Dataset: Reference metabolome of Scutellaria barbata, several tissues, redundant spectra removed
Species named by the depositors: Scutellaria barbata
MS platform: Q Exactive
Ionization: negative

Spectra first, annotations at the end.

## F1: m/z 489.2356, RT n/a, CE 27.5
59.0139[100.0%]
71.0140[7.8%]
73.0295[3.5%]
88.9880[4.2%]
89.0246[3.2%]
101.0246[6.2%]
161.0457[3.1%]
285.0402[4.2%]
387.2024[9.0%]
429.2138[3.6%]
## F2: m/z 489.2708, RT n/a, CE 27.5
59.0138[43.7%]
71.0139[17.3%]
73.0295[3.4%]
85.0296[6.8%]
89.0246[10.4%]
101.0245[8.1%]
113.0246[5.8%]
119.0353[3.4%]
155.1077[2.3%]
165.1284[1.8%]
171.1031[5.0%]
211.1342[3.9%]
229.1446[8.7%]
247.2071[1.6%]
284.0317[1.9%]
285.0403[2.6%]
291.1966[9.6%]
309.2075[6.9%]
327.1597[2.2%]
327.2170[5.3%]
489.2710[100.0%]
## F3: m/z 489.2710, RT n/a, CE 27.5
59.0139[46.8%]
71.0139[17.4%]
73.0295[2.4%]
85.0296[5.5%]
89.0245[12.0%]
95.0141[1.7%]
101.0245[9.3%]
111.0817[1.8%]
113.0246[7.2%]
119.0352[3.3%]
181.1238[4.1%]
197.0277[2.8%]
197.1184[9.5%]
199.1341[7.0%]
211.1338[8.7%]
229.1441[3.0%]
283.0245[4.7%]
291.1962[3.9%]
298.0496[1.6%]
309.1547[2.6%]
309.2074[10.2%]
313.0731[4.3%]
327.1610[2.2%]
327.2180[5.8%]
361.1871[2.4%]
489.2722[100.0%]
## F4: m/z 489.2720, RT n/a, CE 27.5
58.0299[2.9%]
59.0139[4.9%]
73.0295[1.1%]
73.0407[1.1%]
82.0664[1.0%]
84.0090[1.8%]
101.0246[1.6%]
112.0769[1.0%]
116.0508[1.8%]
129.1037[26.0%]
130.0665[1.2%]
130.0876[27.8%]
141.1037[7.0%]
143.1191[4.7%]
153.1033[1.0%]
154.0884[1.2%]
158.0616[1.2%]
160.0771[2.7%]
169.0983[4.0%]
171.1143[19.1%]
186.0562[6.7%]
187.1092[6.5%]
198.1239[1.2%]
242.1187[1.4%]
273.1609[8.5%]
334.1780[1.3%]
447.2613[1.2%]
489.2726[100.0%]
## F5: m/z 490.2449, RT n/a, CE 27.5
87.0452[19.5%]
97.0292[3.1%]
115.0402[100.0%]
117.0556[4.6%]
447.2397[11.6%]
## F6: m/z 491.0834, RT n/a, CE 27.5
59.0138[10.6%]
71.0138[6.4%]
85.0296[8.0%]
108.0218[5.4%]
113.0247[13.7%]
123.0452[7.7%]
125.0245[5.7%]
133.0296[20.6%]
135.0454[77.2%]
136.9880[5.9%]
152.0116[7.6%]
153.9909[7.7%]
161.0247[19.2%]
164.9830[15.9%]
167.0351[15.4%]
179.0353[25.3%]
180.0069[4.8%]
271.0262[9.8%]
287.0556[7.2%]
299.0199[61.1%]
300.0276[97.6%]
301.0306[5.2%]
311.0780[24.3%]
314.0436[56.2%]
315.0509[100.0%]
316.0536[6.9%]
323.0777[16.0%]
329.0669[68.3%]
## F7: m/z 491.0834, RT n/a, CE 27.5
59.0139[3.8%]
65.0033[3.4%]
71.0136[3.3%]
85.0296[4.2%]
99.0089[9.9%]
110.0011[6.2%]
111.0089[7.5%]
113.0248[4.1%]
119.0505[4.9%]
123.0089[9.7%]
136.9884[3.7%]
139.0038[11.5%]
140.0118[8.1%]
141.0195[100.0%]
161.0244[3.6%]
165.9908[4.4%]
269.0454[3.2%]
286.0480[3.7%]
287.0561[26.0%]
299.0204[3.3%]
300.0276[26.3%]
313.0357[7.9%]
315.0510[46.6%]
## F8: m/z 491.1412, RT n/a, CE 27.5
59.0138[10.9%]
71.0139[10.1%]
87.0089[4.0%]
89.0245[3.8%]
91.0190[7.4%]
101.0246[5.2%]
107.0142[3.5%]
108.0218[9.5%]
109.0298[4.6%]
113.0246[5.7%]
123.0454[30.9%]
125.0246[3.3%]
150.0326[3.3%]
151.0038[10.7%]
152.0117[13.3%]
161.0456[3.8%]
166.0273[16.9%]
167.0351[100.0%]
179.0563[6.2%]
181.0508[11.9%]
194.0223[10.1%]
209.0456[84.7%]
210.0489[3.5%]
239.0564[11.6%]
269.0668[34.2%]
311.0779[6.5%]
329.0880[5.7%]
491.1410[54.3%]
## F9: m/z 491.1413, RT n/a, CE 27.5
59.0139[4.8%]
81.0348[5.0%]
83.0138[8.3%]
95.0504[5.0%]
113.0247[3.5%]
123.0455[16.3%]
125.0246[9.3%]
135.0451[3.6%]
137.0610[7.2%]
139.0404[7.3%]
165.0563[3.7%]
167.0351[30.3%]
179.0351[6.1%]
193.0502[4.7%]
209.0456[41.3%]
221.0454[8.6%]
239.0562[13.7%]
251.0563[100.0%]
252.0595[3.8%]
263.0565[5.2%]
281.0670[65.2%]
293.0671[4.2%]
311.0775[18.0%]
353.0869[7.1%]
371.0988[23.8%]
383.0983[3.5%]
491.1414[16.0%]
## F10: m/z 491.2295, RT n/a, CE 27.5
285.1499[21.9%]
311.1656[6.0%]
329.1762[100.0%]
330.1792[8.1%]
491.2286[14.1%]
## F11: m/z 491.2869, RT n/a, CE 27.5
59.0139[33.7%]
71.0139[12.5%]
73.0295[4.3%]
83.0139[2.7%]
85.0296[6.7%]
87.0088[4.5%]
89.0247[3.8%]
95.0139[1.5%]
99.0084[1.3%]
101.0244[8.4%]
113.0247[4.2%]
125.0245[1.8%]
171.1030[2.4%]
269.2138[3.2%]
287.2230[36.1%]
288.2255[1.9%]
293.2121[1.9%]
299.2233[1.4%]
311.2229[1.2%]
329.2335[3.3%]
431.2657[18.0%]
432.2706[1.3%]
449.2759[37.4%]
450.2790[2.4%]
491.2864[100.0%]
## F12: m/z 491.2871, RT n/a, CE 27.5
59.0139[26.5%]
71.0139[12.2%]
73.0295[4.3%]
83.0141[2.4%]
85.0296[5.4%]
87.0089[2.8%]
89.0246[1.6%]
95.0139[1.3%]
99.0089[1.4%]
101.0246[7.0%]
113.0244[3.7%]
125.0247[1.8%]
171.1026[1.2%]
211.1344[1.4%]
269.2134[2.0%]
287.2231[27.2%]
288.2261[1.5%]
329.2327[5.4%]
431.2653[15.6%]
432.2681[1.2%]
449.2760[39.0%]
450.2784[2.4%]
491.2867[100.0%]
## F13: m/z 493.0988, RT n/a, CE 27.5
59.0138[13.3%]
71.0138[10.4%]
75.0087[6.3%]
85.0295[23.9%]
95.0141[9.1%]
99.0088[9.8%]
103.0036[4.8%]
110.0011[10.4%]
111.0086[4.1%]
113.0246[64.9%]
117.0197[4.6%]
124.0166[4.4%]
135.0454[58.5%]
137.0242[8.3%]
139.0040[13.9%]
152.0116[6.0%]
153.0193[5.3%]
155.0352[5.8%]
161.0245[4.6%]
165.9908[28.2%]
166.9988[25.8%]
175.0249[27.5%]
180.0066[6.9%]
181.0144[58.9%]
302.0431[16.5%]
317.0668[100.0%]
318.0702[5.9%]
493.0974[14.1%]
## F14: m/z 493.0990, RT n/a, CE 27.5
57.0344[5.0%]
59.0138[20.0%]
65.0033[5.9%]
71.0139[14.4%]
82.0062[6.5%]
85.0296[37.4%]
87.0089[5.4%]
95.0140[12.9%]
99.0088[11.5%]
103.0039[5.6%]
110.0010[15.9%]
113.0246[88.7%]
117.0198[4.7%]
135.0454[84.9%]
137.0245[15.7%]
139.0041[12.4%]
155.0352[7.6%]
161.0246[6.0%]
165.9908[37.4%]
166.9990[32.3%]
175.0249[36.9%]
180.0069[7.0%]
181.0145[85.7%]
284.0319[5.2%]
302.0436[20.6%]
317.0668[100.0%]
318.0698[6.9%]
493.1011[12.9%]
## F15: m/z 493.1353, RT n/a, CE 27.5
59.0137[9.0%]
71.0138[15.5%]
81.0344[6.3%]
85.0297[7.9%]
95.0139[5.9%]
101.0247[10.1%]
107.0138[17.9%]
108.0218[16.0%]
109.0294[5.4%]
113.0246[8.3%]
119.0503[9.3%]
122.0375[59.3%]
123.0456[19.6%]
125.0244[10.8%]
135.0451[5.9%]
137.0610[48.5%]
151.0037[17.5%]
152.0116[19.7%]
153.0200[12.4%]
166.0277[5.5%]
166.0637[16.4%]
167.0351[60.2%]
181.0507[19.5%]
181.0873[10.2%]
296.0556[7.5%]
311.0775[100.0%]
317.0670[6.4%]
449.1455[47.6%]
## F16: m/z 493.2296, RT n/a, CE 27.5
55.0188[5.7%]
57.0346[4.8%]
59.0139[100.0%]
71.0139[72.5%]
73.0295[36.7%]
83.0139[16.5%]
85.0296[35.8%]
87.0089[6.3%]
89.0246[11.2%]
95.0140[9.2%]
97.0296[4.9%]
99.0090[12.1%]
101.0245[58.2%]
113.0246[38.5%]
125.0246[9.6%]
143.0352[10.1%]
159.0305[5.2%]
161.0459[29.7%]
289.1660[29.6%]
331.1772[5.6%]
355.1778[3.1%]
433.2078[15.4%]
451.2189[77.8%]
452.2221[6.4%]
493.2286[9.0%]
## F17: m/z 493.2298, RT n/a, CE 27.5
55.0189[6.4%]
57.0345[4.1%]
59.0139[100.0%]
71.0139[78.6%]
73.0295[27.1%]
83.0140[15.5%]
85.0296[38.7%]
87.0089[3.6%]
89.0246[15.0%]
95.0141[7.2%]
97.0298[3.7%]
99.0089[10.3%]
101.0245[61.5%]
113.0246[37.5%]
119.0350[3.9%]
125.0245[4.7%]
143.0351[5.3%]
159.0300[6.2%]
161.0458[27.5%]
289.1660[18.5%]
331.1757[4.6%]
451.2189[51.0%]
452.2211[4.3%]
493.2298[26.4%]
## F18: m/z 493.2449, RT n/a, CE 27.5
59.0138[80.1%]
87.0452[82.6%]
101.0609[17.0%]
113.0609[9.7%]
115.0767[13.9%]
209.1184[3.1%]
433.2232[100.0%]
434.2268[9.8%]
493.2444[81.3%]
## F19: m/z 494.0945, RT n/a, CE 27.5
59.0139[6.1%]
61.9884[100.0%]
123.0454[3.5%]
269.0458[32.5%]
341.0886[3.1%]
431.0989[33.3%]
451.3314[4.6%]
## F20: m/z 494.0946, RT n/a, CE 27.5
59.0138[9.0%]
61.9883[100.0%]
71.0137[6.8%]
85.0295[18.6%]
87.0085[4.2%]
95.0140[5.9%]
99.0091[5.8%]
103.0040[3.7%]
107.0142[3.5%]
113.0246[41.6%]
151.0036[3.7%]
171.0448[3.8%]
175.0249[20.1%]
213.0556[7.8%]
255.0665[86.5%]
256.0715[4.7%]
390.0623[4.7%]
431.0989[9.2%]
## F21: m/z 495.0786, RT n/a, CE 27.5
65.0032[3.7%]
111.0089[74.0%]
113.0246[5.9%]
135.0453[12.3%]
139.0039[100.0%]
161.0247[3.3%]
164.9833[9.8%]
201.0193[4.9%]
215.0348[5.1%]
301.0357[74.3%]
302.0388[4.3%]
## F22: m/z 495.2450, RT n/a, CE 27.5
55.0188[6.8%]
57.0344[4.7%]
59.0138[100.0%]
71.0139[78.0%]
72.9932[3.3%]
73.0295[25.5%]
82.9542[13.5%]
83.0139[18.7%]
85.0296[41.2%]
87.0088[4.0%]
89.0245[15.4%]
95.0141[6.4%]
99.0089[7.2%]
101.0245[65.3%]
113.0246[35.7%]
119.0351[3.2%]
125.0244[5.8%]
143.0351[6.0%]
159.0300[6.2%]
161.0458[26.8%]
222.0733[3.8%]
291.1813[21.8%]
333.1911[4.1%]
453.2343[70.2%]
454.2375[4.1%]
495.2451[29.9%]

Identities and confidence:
F1 (489.2356): Composition C23H37O11-; not identified further. Confidence 0.92.
Assigned peaks: 59.0139 = C2H3O2- | 71.0140 = C3H3O2- | 88.9880 = C2HO4- | 101.0246 = C4H5O3- | 387.2024 = C19H31O8-
F2 (489.2708): Likely formula C24H42O10 ([M-H]-, ion C24H41O10-). Class: Fatty Acyls.
Structure candidates for C24H42O10 [M-H]-, most likely first: CCC=CCC(O)C(C=CC(O)CCCCCCCC(=O)O)OC1OC(CO)C(O)C(O)C1O (in silico): 13% | not listed: 87%
Assigned peaks: 59.0138 = C2H3O2- | 71.0139 = C3H3O2- | 73.0295 = C3H5O2- | 85.0296 = C4H5O2- | 89.0246 = C3H5O3- | 101.0245 = C4H5O3- | 113.0246 = C5H5O3- | 119.0353 = C4H7O4- | 155.1077 = C9H15O2- | 165.1284 = C11H17O- | 171.1031 = C9H15O3- | 211.1342 = C12H19O3- | 229.1446 = C12H21O4- | 291.1966 = C18H27O3- | 309.2075 = C18H29O4- | 327.2170 = C18H31O5- | 489.2710 = precursor
F3 (489.2710): Likely formula C24H42O10 ([M-H]-, ion C24H41O10-). Class: Fatty Acyls. Confidence 0.95.
Structure candidates for C24H42O10 [M-H]-, most likely first: CCC=CCC(OC1OC(CO)C(O)C(O)C1O)C(O)C=CC(O)CCCCCCCC(=O)O (in silico): 12% | not listed: 88%
Assigned peaks: 59.0139 = C2H3O2- | 71.0139 = C3H3O2- | 73.0295 = C3H5O2- | 85.0296 = C4H5O2- | 89.0245 = C3H5O3- | 101.0245 = C4H5O3- | 113.0246 = C5H5O3- | 119.0352 = C4H7O4- | 181.1238 = C11H17O2- | 197.1184 = C11H17O3- | 199.1341 = C11H19O3- | 211.1338 = C12H19O3- | 229.1441 = C12H21O4- | 291.1962 = C18H27O3- | 309.2074 = C18H29O4- | 327.2180 = C18H31O5- | 361.1871 = C17H29O8- | 489.2722 = precursor
F4 (489.2720): Likely formula C25H38N4O6 ([M-H]-, ion C25H37N4O6-). Class: Polypeptides. Confidence 1.00.
Assigned peaks: 58.0299 = C2H4NO- | 59.0139 = C2H3O2- | 84.0090 = C3H2NO2- | 101.0246 = C4H5O3- | 116.0508 = C8H6N- | 129.1037 = C6H13N2O- | 130.0665 = C9H8N- | 130.0876 = C6H12NO2- | 141.1037 = C7H13N2O- | 143.1191 = C7H15N2O- | 154.0884 = C8H12NO2- | 158.0616 = C10H8NO- | 160.0771 = C10H10NO- | 169.0983 = C8H13N2O2- | 171.1143 = C8H15N2O2- | 186.0562 = C11H8NO2- | 187.1092 = C8H15N2O3- | 242.1187 = C15H16NO2- | 273.1609 = C16H21N2O2- | 334.1780 = C17H24N3O4- | 447.2613 = C23H35N4O5- (C2H2O lost) | 489.2726 = precursor
F5 (490.2449): Formula C26H37NO8 ([M-H]-), rings plus double bonds: 9. No structure assigned.
Assigned peaks: 87.0452 = C4H7O2- | 115.0402 = C5H7O3- | 117.0556 = C5H9O3- | 447.2397 = C25H35O7- (HNCO lost)
F6 (491.0834): Likely formula C22H20O13 ([M-H]-, ion C22H19O13-). Class: Flavonoids.
Assigned peaks: 59.0138 = C2H3O2- | 71.0138 = C3H3O2- | 85.0296 = C4H5O2- | 113.0247 = C5H5O3- | 123.0452 = C7H7O2- | 125.0245 = C6H5O3- | 133.0296 = C8H5O2- | 135.0454 = C8H7O2- | 161.0247 = C9H5O3- | 167.0351 = C8H7O4- | 179.0353 = C9H7O4- | 287.0556 = C15H11O6- | 300.0276 = C15H8O7-• | 311.0780 = C14H15O8- | 314.0436 = C16H10O7-• | 315.0509 = C16H11O7- | 323.0777 = C15H15O8- | 329.0669 = C17H13O7-
F7 (491.0834): Likely formula C22H20O13 ([M-H]-, ion C22H19O13-).
Assigned peaks: 85.0296 = C4H5O2- | 99.0089 = C4H3O3- | 111.0089 = C5H3O3- | 113.0248 = C5H5O3- | 119.0505 = C8H7O- | 141.0195 = C6H5O4- | 287.0561 = C15H11O6- | 300.0276 = C15H8O7-• | 313.0357 = C16H9O7- | 315.0510 = C16H11O7-
F8 (491.1412): Composition C20H27O14-; not identified further. Class: Tannins.
Assigned peaks: 59.0138 = C2H3O2- | 71.0139 = C3H3O2- | 87.0089 = C3H3O3- | 101.0246 = C4H5O3- | 109.0298 = C6H5O2- | 113.0246 = C5H5O3- | 123.0454 = C7H7O2- | 152.0117 = C7H4O4-• | 166.0273 = C8H6O4-• | 167.0351 = C8H7O4- | 179.0563 = C6H11O6- | 181.0508 = C9H9O4- | 194.0223 = C9H6O5-• | 209.0456 = C10H9O5- | 239.0564 = C11H11O6- | 269.0668 = C12H13O7- | 311.0779 = C14H15O8- | 329.0880 = C14H17O9- | 491.1410 = precursor
F9 (491.1413): Likely formula C20H28O14 ([M-H]-, ion C20H27O14-). Class: Organooxygen compounds. Confidence 1.00.
Structure candidates for C20H28O14 [M-H]-, most likely first: CC(=O)c1c(O)c(C2OC(CO)C(O)C(O)C2O)c(O)c(C2OC(CO)C(O)C(O)C2O)c1O: 49% | not listed: 51%
Assigned peaks: 59.0139 = C2H3O2- | 81.0348 = C5H5O- | 83.0138 = C4H3O2- | 95.0504 = C6H7O- | 123.0455 = C7H7O2- | 125.0246 = C6H5O3- | 137.0610 = C8H9O2- | 139.0404 = C7H7O3- | 167.0351 = C8H7O4- | 179.0351 = C9H7O4- | 193.0502 = C10H9O4- | 209.0456 = C10H9O5- | 221.0454 = C11H9O5- | 239.0562 = C11H11O6- | 251.0563 = C12H11O6- | 263.0565 = C13H11O6- | 281.0670 = C13H13O7- | 293.0671 = C14H13O7- | 311.0775 = C14H15O8- | 371.0988 = C16H19O10- | 491.1414 = precursor
F10 (491.2295): Likely formula C26H36O9 ([M-H]-, ion C26H35O9-). Class: Prenol lipids.
Assigned peaks: 285.1499 = C18H21O3- | 311.1656 = C20H23O3- | 329.1762 = C20H25O4- | 491.2286 = precursor
F11 (491.2869): Composition C24H43O10-; not identified further. Confidence 0.99.
Assigned peaks: 59.0139 = C2H3O2- | 71.0139 = C3H3O2- | 73.0295 = C3H5O2- | 83.0139 = C4H3O2- | 85.0296 = C4H5O2- | 87.0088 = C3H3O3- | 89.0247 = C3H5O3- | 95.0139 = C5H3O2- | 101.0244 = C4H5O3- | 113.0247 = C5H5O3- | 125.0245 = C6H5O3- | 171.1030 = C9H15O3- | 287.2230 = C16H31O4- | 293.2121 = C18H29O3- | 329.2335 = C18H33O5- | 431.2657 = C22H39O8- (C2H4O2 lost) | 449.2759 = C22H41O9- (C2H2O lost) | 491.2864 = precursor
F12 (491.2871): Composition C24H43O10-; not identified further.
Assigned peaks: 59.0139 = C2H3O2- | 71.0139 = C3H3O2- | 73.0295 = C3H5O2- | 83.0141 = C4H3O2- | 85.0296 = C4H5O2- | 87.0089 = C3H3O3- | 89.0246 = C3H5O3- | 101.0246 = C4H5O3- | 113.0244 = C5H5O3- | 125.0247 = C6H5O3- | 269.2134 = C16H29O3- | 287.2231 = C16H31O4- | 329.2327 = C18H33O5- | 431.2653 = C22H39O8- (C2H4O2 lost) | 449.2760 = C22H41O9- (C2H2O lost) | 491.2867 = precursor
F13 (493.0988): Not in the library, but it fragments like eriodictoyl-7-O-beta-D-glucopyranosiduronic acid (O=C1CC(c2ccc(O)c(O)c2)Oc2cc(OC3OC(C(=O)O)C(O)C(O)C3O)cc(O)c21) offset by +30.0106 = +CH2O. Ion C22H21O13-, neutral C22H22O13. The formula is firmer than the structure.
Assigned peaks: 59.0138 = C2H3O2- | 71.0138 = C3H3O2- | 75.0087 = C2H3O3- | 85.0295 = C4H5O2- | 95.0141 = C5H3O2- | 99.0088 = C4H3O3- | 103.0036 = C3H3O4- | 113.0246 = C5H5O3- | 117.0197 = C4H5O4- | 135.0454 = C8H7O2- | 137.0242 = C7H5O3- | 155.0352 = C7H7O4- | 161.0245 = C9H5O3- | 175.0249 = C6H7O6- | 181.0144 = C8H5O5- | 317.0668 = C16H13O7- | 493.0974 = precursor
F14 (493.0990): Level 3: related to the [M-H]- ion of eriodictoyl-7-O-beta-D-glucopyranosiduronic acid, O=C1CC(c2ccc(O)c(O)c2)Oc2cc(OC3OC(C(=O)O)C(O)C(O)C3O)cc(O)c21, with +CH2O (+30.0106 Da). Ion C22H21O13-, neutral C22H22O13. Treat the relationship as a lead only.
Assigned peaks: 57.0344 = C3H5O- | 59.0138 = C2H3O2- | 65.0033 = C4HO- | 71.0139 = C3H3O2- | 85.0296 = C4H5O2- | 87.0089 = C3H3O3- | 95.0140 = C5H3O2- | 99.0088 = C4H3O3- | 103.0039 = C3H3O4- | 113.0246 = C5H5O3- | 117.0198 = C4H5O4- | 135.0454 = C8H7O2- | 137.0245 = C7H5O3- | 155.0352 = C7H7O4- | 161.0246 = C9H5O3- | 175.0249 = C6H7O6- | 181.0145 = C8H5O5- | 317.0668 = C16H13O7- | 493.1011 = precursor
F15 (493.1353): Likely formula C23H26O12 ([M-H]-, ion C23H25O12-). Class: Tannins. Confidence 0.99.
Assigned peaks: 59.0137 = C2H3O2- | 71.0138 = C3H3O2- | 81.0344 = C5H5O- | 85.0297 = C4H5O2- | 95.0139 = C5H3O2- | 101.0247 = C4H5O3- | 108.0218 = C6H4O2-• | 109.0294 = C6H5O2- | 113.0246 = C5H5O3- | 119.0503 = C8H7O- | 122.0375 = C7H6O2-• | 123.0456 = C7H7O2- | 125.0244 = C6H5O3- | 135.0451 = C8H7O2- | 137.0610 = C8H9O2- | 152.0116 = C7H4O4-• | 153.0200 = C7H5O4- | 166.0637 = C9H10O3-• | 167.0351 = C8H7O4- | 181.0507 = C9H9O4- | 181.0873 = C10H13O3- | 311.0775 = C14H15O8- | 317.0670 = C16H13O7- | 449.1455 = C22H25O10- (CO2 lost)
F16 (493.2296): Composition C22H37O12-; not identified further. Class: Prenol lipids.
Assigned peaks: 55.0188 = C3H3O- | 57.0346 = C3H5O- | 59.0139 = C2H3O2- | 71.0139 = C3H3O2- | 73.0295 = C3H5O2- | 83.0139 = C4H3O2- | 85.0296 = C4H5O2- | 87.0089 = C3H3O3- | 89.0246 = C3H5O3- | 95.0140 = C5H3O2- | 97.0296 = C5H5O2- | 99.0090 = C4H3O3- | 101.0245 = C4H5O3- | 113.0246 = C5H5O3- | 125.0246 = C6H5O3- | 143.0352 = C6H7O4- | 159.0305 = C6H7O5- | 161.0459 = C6H9O5- | 289.1660 = C14H25O6- | 331.1772 = C16H27O7- | 433.2078 = C20H33O10- (C2H4O2 lost) | 451.2189 = C20H35O11- (C2H2O lost) | 493.2286 = precursor
F17 (493.2298): Likely formula C22H38O12 ([M-H]-, ion C22H37O12-). Class: Prenol lipids. Confidence 0.94.
Assigned peaks: 55.0189 = C3H3O- | 57.0345 = C3H5O- | 59.0139 = C2H3O2- | 71.0139 = C3H3O2- | 73.0295 = C3H5O2- | 83.0140 = C4H3O2- | 85.0296 = C4H5O2- | 89.0246 = C3H5O3- | 95.0141 = C5H3O2- | 99.0089 = C4H3O3- | 101.0245 = C4H5O3- | 113.0246 = C5H5O3- | 125.0245 = C6H5O3- | 143.0351 = C6H7O4- | 159.0300 = C6H7O5- | 161.0458 = C6H9O5- | 289.1660 = C14H25O6- | 331.1757 = C16H27O7- | 451.2189 = C20H35O11- (C2H2O lost) | 493.2298 = precursor
F18 (493.2449): Best ion formula, uncertain: C26H37O9-.
Assigned peaks: 59.0138 = C2H3O2- | 87.0452 = C4H7O2- | 101.0609 = C5H9O2- | 113.0609 = C6H9O2- | 115.0767 = C6H11O2- | 433.2232 = C24H33O7- (C2H4O2 lost) | 493.2444 = precursor
F19 (494.0945): Precursor ion composition C21H20NO13-; no structure assigned.
Assigned peaks: 59.0139 = C2H3O2- | 269.0458 = C15H9O5-
F20 (494.0946): Formula only (level 4): ion C21H20NO13-; adduct uncertain.
Assigned peaks: 59.0138 = C2H3O2- | 71.0137 = C3H3O2- | 85.0295 = C4H5O2- | 87.0085 = C3H3O3- | 95.0140 = C5H3O2- | 99.0091 = C4H3O3- | 113.0246 = C5H5O3- | 175.0249 = C6H7O6- | 213.0556 = C13H9O3- | 255.0665 = C15H11O4-
F21 (495.0786): Likely formula C21H20O14 ([M-H]-, ion C21H19O14-). Confidence 0.98.
Assigned peaks: 111.0089 = C5H3O3- | 113.0246 = C5H5O3- | 135.0453 = C8H7O2- | 215.0348 = C12H7O4- | 301.0357 = C15H9O7-
F22 (495.2450): Composition C22H39O12-; not identified further.
Assigned peaks: 55.0188 = C3H3O- | 57.0344 = C3H5O- | 59.0138 = C2H3O2- | 71.0139 = C3H3O2- | 73.0295 = C3H5O2- | 83.0139 = C4H3O2- | 85.0296 = C4H5O2- | 87.0088 = C3H3O3- | 89.0245 = C3H5O3- | 95.0141 = C5H3O2- | 99.0089 = C4H3O3- | 101.0245 = C4H5O3- | 113.0246 = C5H5O3- | 125.0244 = C6H5O3- | 143.0351 = C6H7O4- | 159.0300 = C6H7O5- | 161.0458 = C6H9O5- | 291.1813 = C14H27O6- | 333.1911 = C16H29O7- | 453.2343 = C20H37O11- (C2H2O lost) | 495.2451 = precursor
